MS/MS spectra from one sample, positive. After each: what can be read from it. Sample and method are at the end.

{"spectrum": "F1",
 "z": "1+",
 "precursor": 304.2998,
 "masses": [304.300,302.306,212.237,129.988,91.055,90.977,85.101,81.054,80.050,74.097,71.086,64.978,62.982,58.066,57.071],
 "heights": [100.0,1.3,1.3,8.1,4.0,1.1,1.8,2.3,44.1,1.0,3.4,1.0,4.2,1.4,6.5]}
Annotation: Cetylpyridinium, CCCCCCCCCCCCCCCC[n+]1ccccc1 or a close isomer (C21H38N, [M]+). Likely class: Pyridines and derivatives. (p = 0.93). Eluted at 11.5 min.
Chance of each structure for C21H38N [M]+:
Cetylpyridinium, CCCCCCCCCCCCCCCC[n+]1ccccc1 0.93
none of these 0.07
Peaks:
57.071 = C4H9+
71.086 = C5H11+
80.050 = C5H6N+
85.101 = C6H13+
91.055 = C7H7+
304.300 = C21H38N+ (precursor)

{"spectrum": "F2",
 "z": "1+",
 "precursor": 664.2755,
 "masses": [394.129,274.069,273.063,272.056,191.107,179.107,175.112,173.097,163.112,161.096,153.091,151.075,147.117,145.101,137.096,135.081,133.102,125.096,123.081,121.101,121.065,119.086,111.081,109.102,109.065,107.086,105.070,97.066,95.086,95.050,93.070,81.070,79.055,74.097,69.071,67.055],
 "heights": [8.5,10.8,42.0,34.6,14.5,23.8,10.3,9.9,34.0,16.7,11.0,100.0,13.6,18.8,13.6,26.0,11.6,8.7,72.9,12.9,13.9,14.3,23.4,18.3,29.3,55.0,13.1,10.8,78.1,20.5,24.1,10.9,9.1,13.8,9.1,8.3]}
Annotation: The ion is C36H42NO11+. (p = 0.93). Eluted at 11.6 min.
Peaks:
67.055 = C5H7+
69.071 = C5H9+
74.097 = C4H12N+
79.055 = C6H7+
81.070 = C6H9+
93.070 = C7H9+
95.050 = C6H7O+
95.086 = C7H11+
97.066 = C6H9O+
105.070 = C8H9+
107.086 = C8H11+
109.065 = C7H9O+
109.102 = C8H13+
111.081 = C7H11O+
119.086 = C9H11+
121.065 = C8H9O+
121.101 = C9H13+
123.081 = C8H11O+
125.096 = C8H13O+
133.102 = C10H13+
135.081 = C9H11O+
137.096 = C9H13O+
145.101 = C11H13+
147.117 = C11H15+
151.075 = C9H11O2+
153.091 = C9H13O2+
161.096 = C11H13O+
163.112 = C11H15O+
173.097 = C12H13O+
175.112 = C12H15O+
179.107 = C11H15O2+
191.107 = C12H15O2+
272.056 = C14H10NO5+
273.063 = C14H11NO5+•
274.069 = C11H14O8+•
394.129 = C22H20NO6+

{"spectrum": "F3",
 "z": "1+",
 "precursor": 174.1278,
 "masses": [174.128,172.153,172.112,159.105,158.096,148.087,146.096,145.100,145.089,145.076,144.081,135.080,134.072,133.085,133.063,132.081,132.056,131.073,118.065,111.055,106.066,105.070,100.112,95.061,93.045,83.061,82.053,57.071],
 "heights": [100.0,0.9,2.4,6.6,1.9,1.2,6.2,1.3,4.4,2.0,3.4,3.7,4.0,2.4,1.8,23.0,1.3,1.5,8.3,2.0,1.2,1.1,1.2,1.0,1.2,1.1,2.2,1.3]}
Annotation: Likely formula C12H15N ([M+H]+, ion C12H16N+). (p = 0.96). Eluted at 11.6 min.
Chance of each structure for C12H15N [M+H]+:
2,2,4-Trimethyl-1,2-dihydroquinoline, CC1=CC(C)(C)Nc2ccccc21 0.35
none of these 0.65
Peaks:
57.071 = C4H9+
105.070 = C8H9+ loss of C4H7N
106.066 = C7H8N+ loss of C5H8
118.065 = C8H8N+ loss of C4H8
132.081 = C9H10N+ loss of C3H6
144.081 = C10H10N+ loss of C2H6
145.089 = C10H11N+•
145.100 = C11H13+ loss of CH3N
146.096 = C10H12N+ loss of C2H4
158.096 = C11H12N+ loss of CH4
159.105 = C11H13N+•
174.128 = C12H16N+ (precursor)

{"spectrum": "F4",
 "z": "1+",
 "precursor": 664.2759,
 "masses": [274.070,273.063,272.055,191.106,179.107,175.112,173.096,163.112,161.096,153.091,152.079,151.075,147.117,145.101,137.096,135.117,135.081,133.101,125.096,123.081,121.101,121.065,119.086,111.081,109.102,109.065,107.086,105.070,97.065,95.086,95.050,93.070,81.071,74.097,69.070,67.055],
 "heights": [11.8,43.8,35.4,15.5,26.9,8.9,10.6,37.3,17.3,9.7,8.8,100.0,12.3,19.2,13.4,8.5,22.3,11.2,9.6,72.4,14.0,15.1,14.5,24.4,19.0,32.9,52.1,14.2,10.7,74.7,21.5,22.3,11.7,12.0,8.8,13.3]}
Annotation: The ion is C36H42NO11+. (p = 0.93). Eluted at 11.7 min.
Peaks:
67.055 = C5H7+
69.070 = C5H9+
74.097 = C4H12N+
81.071 = C6H9+
93.070 = C7H9+
95.050 = C6H7O+
95.086 = C7H11+
97.065 = C6H9O+
105.070 = C8H9+
107.086 = C8H11+
109.065 = C7H9O+
109.102 = C8H13+
111.081 = C7H11O+
119.086 = C9H11+
121.065 = C8H9O+
121.101 = C9H13+
123.081 = C8H11O+
125.096 = C8H13O+
133.101 = C10H13+
135.081 = C9H11O+
135.117 = C10H15+
137.096 = C9H13O+
145.101 = C11H13+
147.117 = C11H15+
151.075 = C9H11O2+
153.091 = C9H13O2+
161.096 = C11H13O+
163.112 = C11H15O+
173.096 = C12H13O+
175.112 = C12H15O+
179.107 = C11H15O2+
191.106 = C12H15O2+
272.055 = C14H10NO5+
273.063 = C14H11NO5+•

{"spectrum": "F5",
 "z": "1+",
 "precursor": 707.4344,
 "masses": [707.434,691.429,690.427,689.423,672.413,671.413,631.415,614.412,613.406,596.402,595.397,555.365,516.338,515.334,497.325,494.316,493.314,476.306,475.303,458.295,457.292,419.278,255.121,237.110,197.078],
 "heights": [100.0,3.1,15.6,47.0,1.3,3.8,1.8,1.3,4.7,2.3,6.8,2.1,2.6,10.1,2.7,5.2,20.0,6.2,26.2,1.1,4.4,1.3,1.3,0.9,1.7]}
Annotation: Likely formula C37H64O11 ([M+Na]+, ion C37H64NaO11+). Likely class: Fatty Acyls. (p = 0.97). Eluted at 11.7 min.
Chance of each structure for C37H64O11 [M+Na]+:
CCC1(C2CCC(CC)(C3OC(C4OC(O)(CO)C(C)CC4C)CC3C)O2)CCC2(CC(O)C(C)C(C(C)C(OC)C(C)C(=O)O)O2)O1 0.13
CCC(C(=O)O)C(OC)C(C)C1OC2(CCC(C)(C3CCC(CC)(C4OC(C5OC(O)(CO)C(C)CC5C)CC4C)O3)O2)CC(O)C1C 0.08
CCC1(C2OC(C3OC(O)(CO)C(C)CC3C)CC2C)CCC(C2(C)CCC3(CC(OC)C(C)C(C(C)C(OC)C(C)C(=O)O)O3)O2)O1 0.04
none of these 0.75
Peaks:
457.292 = C26H42NaO5+
475.303 = C26H44NaO6+
493.314 = C26H46NaO7+
497.325 = C29H46NaO5+
515.334 = C29H48NaO6+
689.423 = C37H62NaO10+ loss of H2O
707.434 = C37H64NaO11+ (precursor)

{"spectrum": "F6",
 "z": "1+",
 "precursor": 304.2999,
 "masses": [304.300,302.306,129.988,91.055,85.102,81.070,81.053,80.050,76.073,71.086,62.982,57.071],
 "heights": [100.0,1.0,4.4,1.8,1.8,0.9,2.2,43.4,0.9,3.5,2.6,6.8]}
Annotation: Cetylpyridinium, CCCCCCCCCCCCCCCC[n+]1ccccc1 or a close isomer (C21H38N, [M]+). (p = 0.91). Eluted at 11.7 min.
Chance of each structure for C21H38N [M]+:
Cetylpyridinium, CCCCCCCCCCCCCCCC[n+]1ccccc1 0.91
none of these 0.09
Peaks:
57.071 = C4H9+
71.086 = C5H11+
80.050 = C5H6N+
85.102 = C6H13+
91.055 = C7H7+
304.300 = C21H38N+ (precursor)

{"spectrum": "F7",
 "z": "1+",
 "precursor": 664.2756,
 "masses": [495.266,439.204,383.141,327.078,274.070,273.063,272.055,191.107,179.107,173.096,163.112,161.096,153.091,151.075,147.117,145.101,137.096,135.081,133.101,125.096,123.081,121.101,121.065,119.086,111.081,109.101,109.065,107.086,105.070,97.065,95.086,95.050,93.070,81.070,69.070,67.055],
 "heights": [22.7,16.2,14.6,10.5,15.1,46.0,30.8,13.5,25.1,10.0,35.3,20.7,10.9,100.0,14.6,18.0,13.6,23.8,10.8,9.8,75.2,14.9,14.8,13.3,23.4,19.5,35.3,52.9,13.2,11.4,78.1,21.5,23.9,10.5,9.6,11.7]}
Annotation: The ion is C36H42NO11+. (p = 0.93). Eluted at 11.8 min.
Peaks:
67.055 = C5H7+
69.070 = C5H9+
81.070 = C6H9+
93.070 = C7H9+
95.050 = C6H7O+
95.086 = C7H11+
97.065 = C6H9O+
105.070 = C8H9+
107.086 = C8H11+
109.065 = C7H9O+
109.101 = C8H13+
111.081 = C7H11O+
119.086 = C9H11+
121.065 = C8H9O+
121.101 = C9H13+
123.081 = C8H11O+
125.096 = C8H13O+
133.101 = C10H13+
135.081 = C9H11O+
137.096 = C9H13O+
145.101 = C11H13+
147.117 = C11H15+
151.075 = C9H11O2+
153.091 = C9H13O2+
161.096 = C11H13O+
163.112 = C11H15O+
173.096 = C12H13O+
179.107 = C11H15O2+
191.107 = C12H15O2+
272.055 = C14H10NO5+
273.063 = C14H11NO5+•
274.070 = C11H14O8+•

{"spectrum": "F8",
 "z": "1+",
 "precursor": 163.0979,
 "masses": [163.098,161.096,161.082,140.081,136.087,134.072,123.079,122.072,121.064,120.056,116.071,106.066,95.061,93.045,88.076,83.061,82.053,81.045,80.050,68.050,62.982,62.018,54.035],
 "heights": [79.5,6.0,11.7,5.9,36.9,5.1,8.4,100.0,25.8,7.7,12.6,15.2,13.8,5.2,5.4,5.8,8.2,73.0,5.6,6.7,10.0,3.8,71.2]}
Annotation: The ion is C8H11N4+. (p = 1.00). Eluted at 11.8 min.
Peaks:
54.035 = C3H4N+
68.050 = C4H6N+ loss of C4H5N3
80.050 = C5H6N+ loss of C3H5N3
81.045 = C4H5N2+ loss of C4H6N2
83.061 = C4H7N2+ loss of C4H4N2
93.045 = C5H5N2+ loss of C3H6N2
95.061 = C5H7N2+ loss of C3H4N2
106.066 = C7H8N+ loss of CH3N3
120.056 = C6H6N3+ loss of C2H5N
121.064 = C6H7N3+•
122.072 = C6H8N3+ loss of C2H3N
134.072 = C7H8N3+ loss of CH3N
136.087 = C7H10N3+ loss of HCN

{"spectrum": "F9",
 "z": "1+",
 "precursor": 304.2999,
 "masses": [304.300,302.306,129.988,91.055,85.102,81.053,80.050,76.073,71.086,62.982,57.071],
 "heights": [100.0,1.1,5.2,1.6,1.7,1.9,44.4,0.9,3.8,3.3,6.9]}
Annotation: Cetylpyridinium, CCCCCCCCCCCCCCCC[n+]1ccccc1 or a close isomer (C21H38N, [M]+). Likely class: Pyridines and derivatives. (p = 0.93). Eluted at 11.8 min.
Chance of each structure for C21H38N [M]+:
Cetylpyridinium, CCCCCCCCCCCCCCCC[n+]1ccccc1 0.93
none of these 0.07
Peaks:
57.071 = C4H9+
71.086 = C5H11+
80.050 = C5H6N+
304.300 = C21H38N+ (precursor)

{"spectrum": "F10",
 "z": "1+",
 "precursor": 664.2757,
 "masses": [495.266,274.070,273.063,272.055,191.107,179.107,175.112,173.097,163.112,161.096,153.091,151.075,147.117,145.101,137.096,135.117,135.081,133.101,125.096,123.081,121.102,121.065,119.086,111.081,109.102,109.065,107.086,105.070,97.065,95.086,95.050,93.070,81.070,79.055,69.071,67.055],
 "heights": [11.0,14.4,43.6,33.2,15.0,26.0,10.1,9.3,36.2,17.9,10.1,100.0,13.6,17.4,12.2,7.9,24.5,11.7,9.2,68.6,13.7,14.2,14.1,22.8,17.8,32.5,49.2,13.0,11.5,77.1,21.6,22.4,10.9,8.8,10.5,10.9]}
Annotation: The ion is C36H42NO11+. (p = 0.93). Eluted at 11.8 min.
Peaks:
67.055 = C5H7+
69.071 = C5H9+
79.055 = C6H7+
81.070 = C6H9+
93.070 = C7H9+
95.050 = C6H7O+
95.086 = C7H11+
97.065 = C6H9O+
105.070 = C8H9+
107.086 = C8H11+
109.065 = C7H9O+
109.102 = C8H13+
111.081 = C7H11O+
119.086 = C9H11+
121.065 = C8H9O+
121.102 = C9H13+
123.081 = C8H11O+
125.096 = C8H13O+
133.101 = C10H13+
135.081 = C9H11O+
135.117 = C10H15+
137.096 = C9H13O+
145.101 = C11H13+
147.117 = C11H15+
151.075 = C9H11O2+
153.091 = C9H13O2+
161.096 = C11H13O+
163.112 = C11H15O+
173.097 = C12H13O+
175.112 = C12H15O+
179.107 = C11H15O2+
191.107 = C12H15O2+
272.055 = C14H10NO5+
273.063 = C14H11NO5+•

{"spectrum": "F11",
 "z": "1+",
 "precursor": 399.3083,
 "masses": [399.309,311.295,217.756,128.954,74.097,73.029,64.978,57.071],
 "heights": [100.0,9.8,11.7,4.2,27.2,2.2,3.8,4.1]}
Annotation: No confident match or formula. Eluted at 11.9 min.

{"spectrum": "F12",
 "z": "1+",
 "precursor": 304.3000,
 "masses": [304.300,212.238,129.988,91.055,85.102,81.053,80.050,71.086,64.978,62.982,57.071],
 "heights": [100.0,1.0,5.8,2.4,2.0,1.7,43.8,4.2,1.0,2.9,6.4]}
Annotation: Cetylpyridinium, CCCCCCCCCCCCCCCC[n+]1ccccc1 or a close isomer (C21H38N, [M]+). Likely class: Pyridines and derivatives. (p = 0.93). Eluted at 11.9 min.
Chance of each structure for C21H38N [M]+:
Cetylpyridinium, CCCCCCCCCCCCCCCC[n+]1ccccc1 0.93
none of these 0.07
Peaks:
57.071 = C4H9+
71.086 = C5H11+
80.050 = C5H6N+
85.102 = C6H13+
91.055 = C7H7+
304.300 = C21H38N+ (precursor)

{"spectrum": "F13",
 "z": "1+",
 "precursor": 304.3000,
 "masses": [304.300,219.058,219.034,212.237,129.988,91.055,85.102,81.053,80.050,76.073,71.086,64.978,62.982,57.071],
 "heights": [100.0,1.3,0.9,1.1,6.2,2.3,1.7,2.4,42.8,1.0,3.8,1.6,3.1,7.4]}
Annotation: Cetylpyridinium, CCCCCCCCCCCCCCCC[n+]1ccccc1 or a close isomer (C21H38N, [M]+). Likely class: Pyridines and derivatives. (p = 0.92). Eluted at 12.0 min.
Chance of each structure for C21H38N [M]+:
Cetylpyridinium, CCCCCCCCCCCCCCCC[n+]1ccccc1 0.92
none of these 0.08
Peaks:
57.071 = C4H9+
71.086 = C5H11+
80.050 = C5H6N+
91.055 = C7H7+
304.300 = C21H38N+ (precursor)

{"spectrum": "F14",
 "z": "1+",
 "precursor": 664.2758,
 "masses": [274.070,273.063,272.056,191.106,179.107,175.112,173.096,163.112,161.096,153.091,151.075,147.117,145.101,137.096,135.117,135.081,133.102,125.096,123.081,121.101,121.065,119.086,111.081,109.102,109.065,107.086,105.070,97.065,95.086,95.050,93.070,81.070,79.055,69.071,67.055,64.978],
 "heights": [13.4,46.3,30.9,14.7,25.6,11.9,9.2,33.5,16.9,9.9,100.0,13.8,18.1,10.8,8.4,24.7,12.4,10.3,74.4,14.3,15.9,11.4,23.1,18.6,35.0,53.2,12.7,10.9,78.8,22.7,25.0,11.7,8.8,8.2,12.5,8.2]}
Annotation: The ion is C36H42NO11+. (p = 0.93). Eluted at 12.0 min.
Peaks:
67.055 = C5H7+
69.071 = C5H9+
79.055 = C6H7+
81.070 = C6H9+
93.070 = C7H9+
95.050 = C6H7O+
95.086 = C7H11+
97.065 = C6H9O+
105.070 = C8H9+
107.086 = C8H11+
109.065 = C7H9O+
109.102 = C8H13+
111.081 = C7H11O+
119.086 = C9H11+
121.065 = C8H9O+
121.101 = C9H13+
123.081 = C8H11O+
125.096 = C8H13O+
133.102 = C10H13+
135.081 = C9H11O+
135.117 = C10H15+
137.096 = C9H13O+
145.101 = C11H13+
147.117 = C11H15+
151.075 = C9H11O2+
153.091 = C9H13O2+
161.096 = C11H13O+
163.112 = C11H15O+
173.096 = C12H13O+
175.112 = C12H15O+
179.107 = C11H15O2+
191.106 = C12H15O2+
272.056 = C14H10NO5+
273.063 = C14H11NO5+•

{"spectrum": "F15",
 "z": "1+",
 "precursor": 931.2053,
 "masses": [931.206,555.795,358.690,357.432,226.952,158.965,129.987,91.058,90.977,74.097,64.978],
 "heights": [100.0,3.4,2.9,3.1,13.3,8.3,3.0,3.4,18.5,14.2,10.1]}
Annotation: No annotation. Eluted at 12.1 min.

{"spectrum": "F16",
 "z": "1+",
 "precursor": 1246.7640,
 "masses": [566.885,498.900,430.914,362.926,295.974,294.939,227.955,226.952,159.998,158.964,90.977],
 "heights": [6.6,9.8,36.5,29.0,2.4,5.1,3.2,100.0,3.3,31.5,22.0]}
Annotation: Unknown. Eluted at 12.1 min.

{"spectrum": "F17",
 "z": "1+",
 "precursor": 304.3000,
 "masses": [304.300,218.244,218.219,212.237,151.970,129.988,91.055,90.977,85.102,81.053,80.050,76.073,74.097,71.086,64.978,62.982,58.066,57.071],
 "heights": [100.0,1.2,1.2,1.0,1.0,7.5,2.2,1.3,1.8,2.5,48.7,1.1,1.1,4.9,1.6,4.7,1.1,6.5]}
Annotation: Cetylpyridinium, CCCCCCCCCCCCCCCC[n+]1ccccc1 or a close isomer (C21H38N, [M]+). (p = 0.91). Eluted at 12.1 min.
Chance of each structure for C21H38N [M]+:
Cetylpyridinium, CCCCCCCCCCCCCCCC[n+]1ccccc1 0.91
none of these 0.09
Peaks:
57.071 = C4H9+
71.086 = C5H11+
80.050 = C5H6N+
91.055 = C7H7+
304.300 = C21H38N+ (precursor)

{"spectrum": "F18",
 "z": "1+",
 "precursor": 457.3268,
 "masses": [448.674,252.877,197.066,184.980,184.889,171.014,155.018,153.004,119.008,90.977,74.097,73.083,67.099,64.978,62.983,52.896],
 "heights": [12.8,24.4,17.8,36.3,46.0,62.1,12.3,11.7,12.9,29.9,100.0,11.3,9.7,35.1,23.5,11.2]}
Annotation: Unknown. Eluted at 12.1 min.

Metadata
Instrument: Q Exactive HF
Study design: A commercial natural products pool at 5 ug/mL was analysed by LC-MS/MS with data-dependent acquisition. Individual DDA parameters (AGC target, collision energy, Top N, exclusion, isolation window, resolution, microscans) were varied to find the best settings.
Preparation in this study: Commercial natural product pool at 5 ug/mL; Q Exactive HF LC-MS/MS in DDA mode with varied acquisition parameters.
Dose: 5 ug/mL
Method: DDA, isolation window setting 4
Material: commercial natural products pool
Project: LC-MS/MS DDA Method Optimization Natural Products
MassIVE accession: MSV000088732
